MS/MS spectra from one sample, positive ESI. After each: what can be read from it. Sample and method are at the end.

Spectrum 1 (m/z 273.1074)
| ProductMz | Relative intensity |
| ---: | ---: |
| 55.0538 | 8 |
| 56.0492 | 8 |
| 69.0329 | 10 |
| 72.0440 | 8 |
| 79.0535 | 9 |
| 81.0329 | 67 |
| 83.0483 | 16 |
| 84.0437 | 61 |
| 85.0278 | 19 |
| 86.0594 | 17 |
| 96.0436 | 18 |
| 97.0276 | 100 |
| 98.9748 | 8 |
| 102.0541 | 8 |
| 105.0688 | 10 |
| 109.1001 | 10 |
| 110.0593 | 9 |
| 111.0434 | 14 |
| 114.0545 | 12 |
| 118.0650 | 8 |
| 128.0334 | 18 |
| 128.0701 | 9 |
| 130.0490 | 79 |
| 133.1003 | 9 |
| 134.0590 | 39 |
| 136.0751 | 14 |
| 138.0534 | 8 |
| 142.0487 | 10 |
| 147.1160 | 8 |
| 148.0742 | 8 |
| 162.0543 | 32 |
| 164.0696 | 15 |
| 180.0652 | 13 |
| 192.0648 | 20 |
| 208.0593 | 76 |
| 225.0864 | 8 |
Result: The ion is C11H17N2O6+. Elutes at 1.1 min.
Fragment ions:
- 55.0538 C4H7+
- 56.0492 C3H6N+
- 69.0329 C4H5O+
- 72.0440 C3H6NO+
- 79.0535 C6H7+
- 81.0329 C5H5O+
- 83.0483 C5H7O+
- 84.0437 C4H6NO+
- 85.0278 C4H5O2+
- 86.0594 C4H8NO+
- 96.0436 C5H6NO+
- 97.0276 C5H5O2+
- 102.0541 C4H8NO2+
- 105.0688 C8H9+
- 109.1001 C8H13+
- 110.0593 C6H8NO+
- 111.0434 C6H7O2+
- 114.0545 C5H8NO2+
- 118.0650 C8H8N+
- 128.0334 C5H6NO3+
- 128.0701 C6H10NO2+
- 130.0490 C5H8NO3+
- 133.1003 C10H13+
- 134.0590 C8H8NO+
- 136.0751 C8H10NO+
- 138.0534 C7H8NO2+
- 142.0487 C6H8NO3+
- 148.0742 C9H10NO+
- 162.0543 C9H8NO2+
- 164.0696 C9H10NO2+
- 180.0652 C9H10NO3+ (loss of C2H7NO3)
- 192.0648 C10H10NO3+ (loss of CH7NO3)
- 208.0593 C10H10NO4+ (loss of CH7NO2)

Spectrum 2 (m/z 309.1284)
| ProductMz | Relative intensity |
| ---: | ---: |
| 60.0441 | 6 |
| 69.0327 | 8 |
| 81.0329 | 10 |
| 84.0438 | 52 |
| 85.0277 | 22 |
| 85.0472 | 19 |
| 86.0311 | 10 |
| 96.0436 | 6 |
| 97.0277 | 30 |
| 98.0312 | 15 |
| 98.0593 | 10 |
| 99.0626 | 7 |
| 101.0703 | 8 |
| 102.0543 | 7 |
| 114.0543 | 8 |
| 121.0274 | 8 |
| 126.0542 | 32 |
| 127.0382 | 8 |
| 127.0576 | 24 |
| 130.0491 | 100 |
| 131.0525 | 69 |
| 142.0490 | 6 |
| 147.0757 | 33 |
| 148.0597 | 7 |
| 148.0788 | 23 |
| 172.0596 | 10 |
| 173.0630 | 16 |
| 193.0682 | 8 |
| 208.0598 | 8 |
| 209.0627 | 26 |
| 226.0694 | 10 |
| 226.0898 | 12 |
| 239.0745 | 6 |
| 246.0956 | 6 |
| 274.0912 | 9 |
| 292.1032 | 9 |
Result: C11H21N2O8+; most likely C11H20N2O8 as [M+H]+. No structure assigned. Elutes at 1.1 min.
Chance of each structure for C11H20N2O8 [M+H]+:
- NC(=O)CCC(NC1OC(CO)C(O)C(O)C1O)C(=O)O: 0.25
- NC(=O)CCC(NC1(CO)OC(CO)C(O)C1O)C(=O)O: 0.08
- not listed: 0.67
Fragment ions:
- 60.0441 C2H6NO+
- 69.0327 C4H5O+
- 81.0329 C5H5O+
- 84.0438 C4H6NO+
- 85.0277 C4H5O2+
- 96.0436 C5H6NO+
- 97.0277 C5H5O2+
- 98.0593 C5H8NO+
- 101.0703 C4H9N2O+
- 102.0543 C4H8NO2+
- 114.0543 C5H8NO2+
- 121.0274 C7H5O2+
- 126.0542 C6H8NO2+
- 127.0382 C6H7O3+
- 130.0491 C5H8NO3+
- 142.0490 C6H8NO3+
- 147.0757 C5H11N2O3+
- 148.0597 C5H10NO4+
- 172.0596 C7H10NO4+
- 208.0598 C10H10NO4+
- 226.0694 C10H12NO5+ (loss of CH9NO3)
- 226.0898 C7H16NO7+ (loss of C4H5NO)
- 239.0745 C8H15O8+ (loss of C3H6N2)
- 246.0956 C10H16NO6+ (loss of CH5NO2)

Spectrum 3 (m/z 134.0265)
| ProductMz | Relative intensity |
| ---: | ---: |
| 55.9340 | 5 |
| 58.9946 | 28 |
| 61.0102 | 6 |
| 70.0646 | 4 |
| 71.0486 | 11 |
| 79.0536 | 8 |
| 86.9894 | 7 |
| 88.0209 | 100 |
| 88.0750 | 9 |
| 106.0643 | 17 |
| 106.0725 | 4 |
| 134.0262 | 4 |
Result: Level 3: C4H7NO2S | [M+H]+ | Thiazolidine-4-carboxylic acid or isomer | O=C(O)C1CSCN1. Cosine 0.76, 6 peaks. Elutes at 1.3 min.
Fragment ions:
- 58.9946 C2H3S+ (loss of C2H5NO2)
- 61.0102 C2H5S+ (loss of C2H3NO2)
- 86.9894 C3H3OS+ (loss of CH5NO)
- 88.0209 C3H6NS+ (loss of CH2O2)
- 134.0262 C4H8NO2S+ (precursor)

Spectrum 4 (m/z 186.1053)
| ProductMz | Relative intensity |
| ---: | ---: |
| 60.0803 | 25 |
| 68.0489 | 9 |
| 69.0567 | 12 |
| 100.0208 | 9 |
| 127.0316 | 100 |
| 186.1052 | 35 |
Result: The ion is C8H16N3S+. May be an in-source fragment. Elutes at 1.3 min.
Fragment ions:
- 60.0803 C3H10N+
- 68.0489 C4H6N+
- 100.0208 C4H6NS+ (loss of C4H10N2)
- 127.0316 C5H7N2S+ (loss of C3H9N)
- 186.1052 C8H16N3S+ (precursor)

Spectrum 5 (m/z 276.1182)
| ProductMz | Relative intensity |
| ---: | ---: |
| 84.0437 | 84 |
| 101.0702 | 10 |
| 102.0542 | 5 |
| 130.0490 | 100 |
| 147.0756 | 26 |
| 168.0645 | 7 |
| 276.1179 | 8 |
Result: [M+H]+, C10H17N3O6, NC(=O)CCC(NC(=O)CCC(N)C(=O)O)C(=O)O, gamma-Glutamylglutamine [level 2] Ambiguous: Glu-Gln (NC(=O)CCC(NC(=O)C(N)CCC(=O)O)C(=O)O) fits too. Elutes at 1.2 min.
Fragment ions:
- 84.0437 C4H6NO+
- 101.0702 C4H9N2O+
- 130.0490 C5H8NO3+
- 147.0756 C5H11N2O3+
- 168.0645 C8H10NO3+
- 276.1179 C10H18N3O6+ (precursor)

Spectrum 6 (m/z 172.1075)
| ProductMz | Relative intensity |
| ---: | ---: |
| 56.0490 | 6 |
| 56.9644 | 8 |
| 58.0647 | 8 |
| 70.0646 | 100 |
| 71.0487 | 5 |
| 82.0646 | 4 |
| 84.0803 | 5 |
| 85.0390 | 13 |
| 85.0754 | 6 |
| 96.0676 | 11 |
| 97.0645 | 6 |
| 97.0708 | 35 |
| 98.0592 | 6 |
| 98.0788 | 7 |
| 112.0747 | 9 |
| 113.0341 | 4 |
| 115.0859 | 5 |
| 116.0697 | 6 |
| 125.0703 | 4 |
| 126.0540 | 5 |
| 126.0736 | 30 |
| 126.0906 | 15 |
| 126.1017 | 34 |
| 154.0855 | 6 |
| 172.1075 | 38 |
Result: The ion is C7H14N3O2+. Elutes at 1.2 min.
Fragment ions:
- 56.0490 C3H6N+
- 58.0647 C3H8N+
- 70.0646 C4H8N+
- 71.0487 C4H7O+
- 82.0646 C5H8N+ (loss of C2H6N2O2)
- 84.0803 C5H10N+ (loss of C2H4N2O2)
- 85.0390 C3H5N2O+ (loss of C4H9NO)
- 85.0754 C4H9N2+ (loss of C3H5NO2)
- 97.0645 C6H9O+ (loss of CH5N3O)
- 98.0592 C5H8NO+ (loss of C2H6N2O)
- 112.0747 C6H10NO+ (loss of CH4N2O)
- 113.0341 C4H5N2O2+ (loss of C3H9N)
- 115.0859 C5H11N2O+ (loss of C2H3NO)
- 116.0697 C5H10NO2+ (loss of C2H4N2)
- 125.0703 C6H9N2O+ (loss of CH5NO)
- 126.0540 C6H8NO2+ (loss of CH6N2)
- 126.1017 C6H12N3+ (loss of CH2O2)
- 172.1075 C7H14N3O2+ (precursor)

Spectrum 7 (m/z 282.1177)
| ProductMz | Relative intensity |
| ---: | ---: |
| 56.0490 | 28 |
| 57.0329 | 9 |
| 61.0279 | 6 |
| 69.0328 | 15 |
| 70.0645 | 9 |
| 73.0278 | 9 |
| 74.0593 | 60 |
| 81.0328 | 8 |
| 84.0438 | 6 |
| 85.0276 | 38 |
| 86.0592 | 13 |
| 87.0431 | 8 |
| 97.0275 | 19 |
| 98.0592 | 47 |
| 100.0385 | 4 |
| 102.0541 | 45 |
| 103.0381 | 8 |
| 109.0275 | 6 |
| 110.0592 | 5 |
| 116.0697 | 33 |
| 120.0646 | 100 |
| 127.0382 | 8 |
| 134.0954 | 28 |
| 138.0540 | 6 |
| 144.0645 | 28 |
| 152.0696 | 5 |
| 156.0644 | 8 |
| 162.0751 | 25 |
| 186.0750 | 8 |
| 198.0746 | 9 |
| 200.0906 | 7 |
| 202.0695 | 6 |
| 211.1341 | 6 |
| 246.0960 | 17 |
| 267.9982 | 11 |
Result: C10H20NO8+; most likely C10H19NO8 as [M+H]+. No structure assigned. Elutes at 1.2 min.
Chance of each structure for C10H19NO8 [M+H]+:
- CC(O)C(NC1OC(CO)C(O)C(O)C1O)C(=O)O: 0.17
- O-(alpha-mannosyl)-threonine, CC(OC1OC(CO)C(O)C(O)C1O)C(N)C(=O)O: 0.10
- CC(O)C(NC1(CO)OC(CO)C(O)C1O)C(=O)O: 0.05
- not listed: 0.68
Fragment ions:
- 56.0490 C3H6N+
- 57.0329 C3H5O+
- 61.0279 C2H5O2+
- 69.0328 C4H5O+
- 70.0645 C4H8N+
- 73.0278 C3H5O2+
- 74.0593 C3H8NO+
- 81.0328 C5H5O+
- 84.0438 C4H6NO+
- 85.0276 C4H5O2+
- 86.0592 C4H8NO+
- 87.0431 C4H7O2+
- 97.0275 C5H5O2+
- 98.0592 C5H8NO+
- 100.0385 C4H6NO2+
- 102.0541 C4H8NO2+
- 103.0381 C4H7O3+
- 109.0275 C6H5O2+
- 110.0592 C6H8NO+
- 116.0697 C5H10NO2+
- 120.0646 C4H10NO3+
- 127.0382 C6H7O3+
- 134.0954 C9H12N+
- 138.0540 C7H8NO2+
- 144.0645 C6H10NO3+
- 152.0696 C8H10NO2+
- 156.0644 C7H10NO3+
- 162.0751 C6H12NO4+
- 186.0750 C8H12NO4+ (loss of C2H8O4)
- 198.0746 C9H12NO4+ (loss of CH8O4)
- 200.0906 C9H14NO4+ (loss of CH6O4)
- 202.0695 C8H12NO5+ (loss of C2H8O3)
- 246.0960 C10H16NO6+ (loss of 2 H2O)

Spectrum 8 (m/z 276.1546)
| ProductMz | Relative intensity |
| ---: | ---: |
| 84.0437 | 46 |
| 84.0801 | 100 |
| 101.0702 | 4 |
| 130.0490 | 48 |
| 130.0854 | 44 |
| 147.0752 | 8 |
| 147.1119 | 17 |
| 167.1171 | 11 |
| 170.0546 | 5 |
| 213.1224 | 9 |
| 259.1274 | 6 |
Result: [M+H]+ of C11H21N3O5: NC(CCCCNC(=O)CCC(N)C(=O)O)C(=O)O, or an isomer much like it. Elutes at 1.1 min.
Chance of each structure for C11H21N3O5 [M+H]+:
- NC(CCCCNC(=O)CCC(N)C(=O)O)C(=O)O: 0.35
- gamma-Glutamyllysine, NCCCCC(NC(=O)CCC(N)C(=O)O)C(=O)O: 0.20
- not listed: 0.45
Fragment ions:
- 84.0437 C4H6NO+
- 84.0801 C5H10N+
- 101.0702 C4H9N2O+
- 130.0490 C5H8NO3+
- 130.0854 C6H12NO2+
- 147.0752 C5H11N2O3+
- 147.1119 C6H15N2O2+
- 167.1171 C9H15N2O+
- 213.1224 C10H17N2O3+ (loss of CH5NO2)
- 259.1274 C11H19N2O5+ (loss of NH3)

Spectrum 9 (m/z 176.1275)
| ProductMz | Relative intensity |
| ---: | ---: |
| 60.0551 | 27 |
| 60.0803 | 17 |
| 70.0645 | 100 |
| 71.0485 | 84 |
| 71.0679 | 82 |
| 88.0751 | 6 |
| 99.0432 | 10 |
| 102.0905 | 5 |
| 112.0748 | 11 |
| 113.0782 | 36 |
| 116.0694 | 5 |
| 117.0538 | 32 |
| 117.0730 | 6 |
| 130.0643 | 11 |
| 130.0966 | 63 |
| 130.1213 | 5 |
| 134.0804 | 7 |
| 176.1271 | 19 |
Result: The ion is C8H18NO3+. Elutes at 1.3 min.
Fragment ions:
- 60.0803 C3H10N+
- 70.0645 C4H8N+
- 71.0485 C4H7O+
- 88.0751 C4H10NO+ (loss of C4H8O2)
- 99.0432 C5H7O2+ (loss of C3H11NO)
- 102.0905 C5H12NO+ (loss of C3H6O2)
- 112.0748 C6H10NO+ (loss of C2H8O2)
- 116.0694 C5H10NO2+ (loss of C3H8O)
- 117.0538 C5H9O3+ (loss of C3H9N)
- 130.1213 C7H16NO+ (loss of CH2O2)
- 134.0804 C5H12NO3+ (loss of C3H6)
- 176.1271 C8H18NO3+ (precursor)

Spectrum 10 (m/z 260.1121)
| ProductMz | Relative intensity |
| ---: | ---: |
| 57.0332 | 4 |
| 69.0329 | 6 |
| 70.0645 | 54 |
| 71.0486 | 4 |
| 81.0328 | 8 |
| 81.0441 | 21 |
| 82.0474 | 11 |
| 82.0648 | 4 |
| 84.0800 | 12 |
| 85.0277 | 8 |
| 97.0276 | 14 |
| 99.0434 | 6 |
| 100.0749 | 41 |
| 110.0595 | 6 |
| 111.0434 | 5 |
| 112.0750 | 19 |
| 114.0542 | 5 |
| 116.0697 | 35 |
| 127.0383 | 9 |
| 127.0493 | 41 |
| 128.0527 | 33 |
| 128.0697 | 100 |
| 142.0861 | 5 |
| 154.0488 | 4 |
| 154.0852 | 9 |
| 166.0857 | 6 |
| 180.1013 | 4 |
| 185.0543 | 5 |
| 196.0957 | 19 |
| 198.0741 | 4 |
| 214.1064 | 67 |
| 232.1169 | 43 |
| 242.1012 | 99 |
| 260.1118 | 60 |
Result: The ion is C11H18NO6+. Elutes at 1.4 min.
Fragment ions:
- 57.0332 C3H5O+
- 69.0329 C4H5O+
- 70.0645 C4H8N+
- 71.0486 C4H7O+
- 81.0328 C5H5O+
- 82.0648 C5H8N+
- 84.0800 C5H10N+
- 85.0277 C4H5O2+
- 97.0276 C5H5O2+
- 99.0434 C5H7O2+
- 100.0749 C5H10NO+
- 110.0595 C6H8NO+
- 111.0434 C6H7O2+
- 112.0750 C6H10NO+
- 114.0542 C5H8NO2+
- 116.0697 C5H10NO2+
- 127.0383 C6H7O3+
- 128.0697 C6H10NO2+
- 142.0861 C7H12NO2+
- 154.0488 C7H8NO3+
- 154.0852 C8H12NO2+
- 166.0857 C9H12NO2+ (loss of C2H6O4)
- 180.1013 C10H14NO2+ (loss of CH4O4)
- 196.0957 C10H14NO3+ (loss of CH2O2 + H2O)
- 198.0741 C9H12NO4+ (loss of C2H6O2)
- 214.1064 C10H16NO4+ (loss of CH2O2)
- 232.1169 C10H18NO5+ (loss of CO)
- 242.1012 C11H16NO5+ (loss of H2O)
- 260.1118 C11H18NO6+ (precursor)

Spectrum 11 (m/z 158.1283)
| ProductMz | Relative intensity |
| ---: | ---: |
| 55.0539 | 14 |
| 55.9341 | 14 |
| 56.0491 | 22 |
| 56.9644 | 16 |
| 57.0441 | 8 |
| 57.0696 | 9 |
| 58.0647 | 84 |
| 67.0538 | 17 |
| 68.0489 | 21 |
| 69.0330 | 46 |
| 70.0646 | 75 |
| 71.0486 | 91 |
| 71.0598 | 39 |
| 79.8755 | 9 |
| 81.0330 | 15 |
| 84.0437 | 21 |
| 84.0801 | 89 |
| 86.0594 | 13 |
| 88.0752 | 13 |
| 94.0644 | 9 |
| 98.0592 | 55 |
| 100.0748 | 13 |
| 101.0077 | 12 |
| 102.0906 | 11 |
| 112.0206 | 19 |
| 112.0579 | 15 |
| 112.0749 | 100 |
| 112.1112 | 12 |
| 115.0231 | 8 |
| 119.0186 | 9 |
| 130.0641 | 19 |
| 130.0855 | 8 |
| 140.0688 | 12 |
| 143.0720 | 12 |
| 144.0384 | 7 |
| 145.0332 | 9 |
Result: The ion is C7H16N3O+. May be an in-source fragment. Elutes at 1.2 min.
Fragment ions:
- 55.0539 C4H7+
- 56.0491 C3H6N+
- 57.0441 C2H5N2+
- 57.0696 C4H9+
- 58.0647 C3H8N+
- 67.0538 C5H7+ (loss of C2H9N3O)
- 68.0489 C4H6N+ (loss of C3H10N2O)
- 69.0330 C4H5O+ (loss of C3H11N3)
- 70.0646 C4H8N+ (loss of C3H8N2O)
- 71.0486 C4H7O+ (loss of C3H9N3)
- 71.0598 C3H7N2+ (loss of C4H9NO)
- 81.0330 C5H5O+ (loss of C2H11N3)
- 84.0437 C4H6NO+ (loss of C3H10N2)
- 84.0801 C5H10N+ (loss of C2H6N2O)
- 86.0594 C4H8NO+ (loss of C3H8N2)
- 88.0752 C4H10NO+ (loss of C3H6N2)
- 94.0644 C6H8N+ (loss of CH8N2O)
- 98.0592 C5H8NO+ (loss of C2H8N2)
- 100.0748 C5H10NO+ (loss of C2H6N2)
- 102.0906 C5H12NO+ (loss of C2H4N2)
- 112.0749 C6H10NO+ (loss of CH6N2)

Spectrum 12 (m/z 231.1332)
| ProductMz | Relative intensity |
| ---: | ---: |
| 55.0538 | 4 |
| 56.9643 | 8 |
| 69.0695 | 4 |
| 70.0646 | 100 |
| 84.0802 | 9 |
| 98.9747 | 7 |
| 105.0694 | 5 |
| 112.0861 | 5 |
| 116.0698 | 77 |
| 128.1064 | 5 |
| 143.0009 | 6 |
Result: The ion is C10H19N2O4+. Elutes at 1.2 min.
Fragment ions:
- 55.0538 C4H7+
- 69.0695 C5H9+
- 70.0646 C4H8N+
- 84.0802 C5H10N+
- 105.0694 C8H9+
- 116.0698 C5H10NO2+
- 128.1064 C7H14NO+

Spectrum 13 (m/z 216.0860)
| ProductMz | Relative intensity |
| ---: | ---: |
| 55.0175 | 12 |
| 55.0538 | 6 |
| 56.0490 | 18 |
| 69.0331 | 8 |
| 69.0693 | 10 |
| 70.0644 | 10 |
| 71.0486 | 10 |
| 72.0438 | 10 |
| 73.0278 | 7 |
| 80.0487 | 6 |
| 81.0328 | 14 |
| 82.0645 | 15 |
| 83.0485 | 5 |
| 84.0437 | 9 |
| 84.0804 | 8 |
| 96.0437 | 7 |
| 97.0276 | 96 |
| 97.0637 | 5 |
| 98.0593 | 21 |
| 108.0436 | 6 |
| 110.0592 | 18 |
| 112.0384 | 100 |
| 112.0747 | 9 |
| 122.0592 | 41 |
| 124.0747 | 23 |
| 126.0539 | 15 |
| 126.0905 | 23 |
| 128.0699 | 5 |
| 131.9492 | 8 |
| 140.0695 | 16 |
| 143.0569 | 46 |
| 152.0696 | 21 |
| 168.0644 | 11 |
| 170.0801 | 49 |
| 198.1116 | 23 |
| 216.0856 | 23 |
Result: The ion is C9H14NO5+. Elutes at 1.1 min.
Fragment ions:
- 55.0175 C3H3O+
- 55.0538 C4H7+
- 56.0490 C3H6N+
- 69.0331 C4H5O+
- 69.0693 C5H9+
- 70.0644 C4H8N+
- 71.0486 C4H7O+
- 72.0438 C3H6NO+
- 73.0278 C3H5O2+
- 80.0487 C5H6N+
- 81.0328 C5H5O+
- 82.0645 C5H8N+
- 83.0485 C5H7O+
- 84.0437 C4H6NO+
- 84.0804 C5H10N+
- 96.0437 C5H6NO+
- 97.0276 C5H5O2+
- 97.0637 C6H9O+
- 98.0593 C5H8NO+
- 108.0436 C6H6NO+
- 110.0592 C6H8NO+
- 112.0384 C5H6NO2+
- 112.0747 C6H10NO+
- 122.0592 C7H8NO+ (loss of C2H6O4)
- 124.0747 C7H10NO+ (loss of C2H4O4)
- 126.0539 C6H8NO2+ (loss of C3H6O3)
- 126.0905 C7H12NO+ (loss of C2H2O4)
- 128.0699 C6H10NO2+ (loss of C3H4O3)
- 140.0695 C7H10NO2+ (loss of C2H4O3)
- 152.0696 C8H10NO2+ (loss of CH2O2 + H2O)
- 168.0644 C8H10NO3+ (loss of CH4O2)
- 170.0801 C8H12NO3+ (loss of CH2O2)
- 216.0856 C9H14NO5+ (precursor)

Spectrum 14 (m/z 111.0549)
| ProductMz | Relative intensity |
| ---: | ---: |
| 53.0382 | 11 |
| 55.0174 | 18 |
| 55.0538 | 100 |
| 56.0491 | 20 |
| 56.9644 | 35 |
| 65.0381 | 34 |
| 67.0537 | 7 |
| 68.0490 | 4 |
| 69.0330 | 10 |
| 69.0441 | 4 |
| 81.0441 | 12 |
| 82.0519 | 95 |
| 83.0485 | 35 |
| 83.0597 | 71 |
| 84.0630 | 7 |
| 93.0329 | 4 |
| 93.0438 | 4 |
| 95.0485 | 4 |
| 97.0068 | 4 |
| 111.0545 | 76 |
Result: The ion is C5H7N2O+. May be an in-source fragment. Elutes at 1.2 min.
Fragment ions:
- 53.0382 C4H5+ (loss of CH2N2O)
- 55.0174 C3H3O+ (loss of C2H4N2)
- 55.0538 C4H7+ (loss of CN2O)
- 56.0491 C3H6N+ (loss of C2HNO)
- 68.0490 C4H6N+ (loss of HNCO)
- 69.0330 C4H5O+ (loss of CH2N2)
- 69.0441 C3H5N2+ (loss of C2H2O)
- 81.0441 C4H5N2+ (loss of CH2O)
- 83.0597 C4H7N2+ (loss of CO)
- 93.0438 C5H5N2+ (loss of H2O)
- 111.0545 C5H7N2O+ (precursor)

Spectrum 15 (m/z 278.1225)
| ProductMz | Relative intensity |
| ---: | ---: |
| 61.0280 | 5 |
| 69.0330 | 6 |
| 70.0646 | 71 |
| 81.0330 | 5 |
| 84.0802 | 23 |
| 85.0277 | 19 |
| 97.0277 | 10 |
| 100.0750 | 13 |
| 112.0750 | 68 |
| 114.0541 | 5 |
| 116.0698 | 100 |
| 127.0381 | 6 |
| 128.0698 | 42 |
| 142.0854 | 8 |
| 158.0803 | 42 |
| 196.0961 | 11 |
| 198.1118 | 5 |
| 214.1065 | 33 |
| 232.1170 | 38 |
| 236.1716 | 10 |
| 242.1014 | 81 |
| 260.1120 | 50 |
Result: C11H20NO7+; most likely C11H19NO7 as [M+H]+. No structure assigned. Likely class: Carboxylic acids and derivatives. Elutes at 1.4 min.
Chance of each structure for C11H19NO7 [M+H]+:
- O=C(O)C1CCCN1CC1(O)OCC(O)C(O)C1O: 0.09
- N-(1-Deoxy-1-fructosyl)proline, O=C(O)C1CCCN1CC1(O)OC(CO)C(O)C1O: 0.07
- O=C(O)C1CCCN1C1C(O)OC(CO)C(O)C1O: 0.04
- O=CC(O)C(O)C(O)C(O)CN1CCCC1C(=O)O (in silico): 0.03
- not listed: 0.77
Fragment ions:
- 61.0280 C2H5O2+
- 69.0330 C4H5O+
- 70.0646 C4H8N+
- 81.0330 C5H5O+
- 84.0802 C5H10N+
- 85.0277 C4H5O2+
- 97.0277 C5H5O2+
- 100.0750 C5H10NO+
- 112.0750 C6H10NO+
- 114.0541 C5H8NO2+
- 116.0698 C5H10NO2+
- 127.0381 C6H7O3+
- 128.0698 C6H10NO2+
- 142.0854 C7H12NO2+
- 158.0803 C7H12NO3+
- 196.0961 C10H14NO3+ (loss of CH6O4)
- 198.1118 C10H16NO3+ (loss of CH4O4)
- 214.1065 C10H16NO4+ (loss of CH2O2 + H2O)
- 232.1170 C10H18NO5+ (loss of CH2O2)
- 242.1014 C11H16NO5+ (loss of 2 H2O)
- 260.1120 C11H18NO6+ (loss of H2O)

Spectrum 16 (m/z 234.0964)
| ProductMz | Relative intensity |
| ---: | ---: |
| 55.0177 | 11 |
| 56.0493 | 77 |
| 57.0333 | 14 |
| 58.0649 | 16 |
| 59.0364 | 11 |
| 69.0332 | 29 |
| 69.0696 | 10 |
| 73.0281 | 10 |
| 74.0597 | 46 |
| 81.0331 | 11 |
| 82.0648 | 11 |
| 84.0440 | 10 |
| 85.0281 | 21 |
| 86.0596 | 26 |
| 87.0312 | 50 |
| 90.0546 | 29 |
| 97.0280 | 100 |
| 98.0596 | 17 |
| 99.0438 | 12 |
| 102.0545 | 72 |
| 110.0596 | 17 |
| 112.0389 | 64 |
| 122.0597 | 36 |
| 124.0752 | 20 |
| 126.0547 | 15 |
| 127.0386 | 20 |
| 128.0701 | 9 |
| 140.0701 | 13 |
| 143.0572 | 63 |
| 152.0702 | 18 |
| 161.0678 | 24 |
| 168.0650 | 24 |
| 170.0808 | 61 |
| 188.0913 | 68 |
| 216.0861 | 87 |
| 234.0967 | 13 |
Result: The ion is C9H16NO6+. Elutes at 1.1 min.
Fragment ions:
- 55.0177 C3H3O+
- 56.0493 C3H6N+
- 57.0333 C3H5O+
- 58.0649 C3H8N+
- 69.0332 C4H5O+
- 69.0696 C5H9+
- 73.0281 C3H5O2+
- 74.0597 C3H8NO+
- 81.0331 C5H5O+
- 82.0648 C5H8N+
- 84.0440 C4H6NO+
- 85.0281 C4H5O2+
- 86.0596 C4H8NO+
- 90.0546 C3H8NO2+
- 97.0280 C5H5O2+
- 98.0596 C5H8NO+
- 99.0438 C5H7O2+
- 102.0545 C4H8NO2+
- 110.0596 C6H8NO+
- 112.0389 C5H6NO2+
- 122.0597 C7H8NO+
- 124.0752 C7H10NO+
- 126.0547 C6H8NO2+
- 127.0386 C6H7O3+
- 128.0701 C6H10NO2+
- 140.0701 C7H10NO2+ (loss of C2H6O4)
- 152.0702 C8H10NO2+ (loss of CH6O4)
- 168.0650 C8H10NO3+ (loss of CH6O3)
- 170.0808 C8H12NO3+ (loss of CH2O2 + H2O)
- 188.0913 C8H14NO4+ (loss of CH2O2)
- 216.0861 C9H14NO5+ (loss of H2O)
- 234.0967 C9H16NO6+ (precursor)

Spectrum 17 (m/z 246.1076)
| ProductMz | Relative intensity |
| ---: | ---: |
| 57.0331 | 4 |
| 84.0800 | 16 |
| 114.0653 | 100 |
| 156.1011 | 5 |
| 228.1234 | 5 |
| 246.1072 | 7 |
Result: C9H16N3O5+; most likely C9H15N3O5 as [M+H]+. No structure assigned. Elutes at 1.4 min.
Fragment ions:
- 57.0331 C3H5O+
- 84.0800 C5H10N+
- 114.0653 C4H8N3O+
- 156.1011 C8H14NO2+ (loss of CH2N2O3)
- 246.1072 C9H16N3O5+ (precursor)

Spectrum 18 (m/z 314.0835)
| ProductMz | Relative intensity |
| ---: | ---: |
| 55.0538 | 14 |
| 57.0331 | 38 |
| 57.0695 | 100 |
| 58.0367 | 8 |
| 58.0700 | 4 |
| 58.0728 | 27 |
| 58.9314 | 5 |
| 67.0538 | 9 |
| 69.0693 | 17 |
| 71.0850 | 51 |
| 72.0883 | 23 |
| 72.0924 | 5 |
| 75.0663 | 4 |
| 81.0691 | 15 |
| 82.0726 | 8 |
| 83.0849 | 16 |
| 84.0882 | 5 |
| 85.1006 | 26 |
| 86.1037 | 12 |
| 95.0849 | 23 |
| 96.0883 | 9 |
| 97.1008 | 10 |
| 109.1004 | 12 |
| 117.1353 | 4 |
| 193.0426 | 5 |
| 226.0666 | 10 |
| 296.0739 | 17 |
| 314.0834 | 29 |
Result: The ion is C11H17NNaO8+. Another ion of the same compound would help confirm this. Elutes at 1.3 min.
Fragment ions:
- 55.0538 C4H7+
- 57.0331 C3H5O+
- 57.0695 C4H9+
- 67.0538 C5H7+
- 69.0693 C5H9+
- 71.0850 C5H11+
- 81.0691 C6H9+
- 83.0849 C6H11+
- 85.1006 C6H13+
- 95.0849 C7H11+
- 97.1008 C7H13+
- 109.1004 C8H13+
- 226.0666 C8H13NNaO5+ (loss of C3H4O3)
- 314.0834 C11H17NNaO8+ (precursor)

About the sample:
Source: Homo sapiens
Mass spectrometer: Orbitrap Fusion Lumos
Extract: cold ethanol protein precipitation
Method: C18 HSS T3, positive mode
Group: suite 2 material C
Material: plasma (NIST RM 8231 suite)
Title: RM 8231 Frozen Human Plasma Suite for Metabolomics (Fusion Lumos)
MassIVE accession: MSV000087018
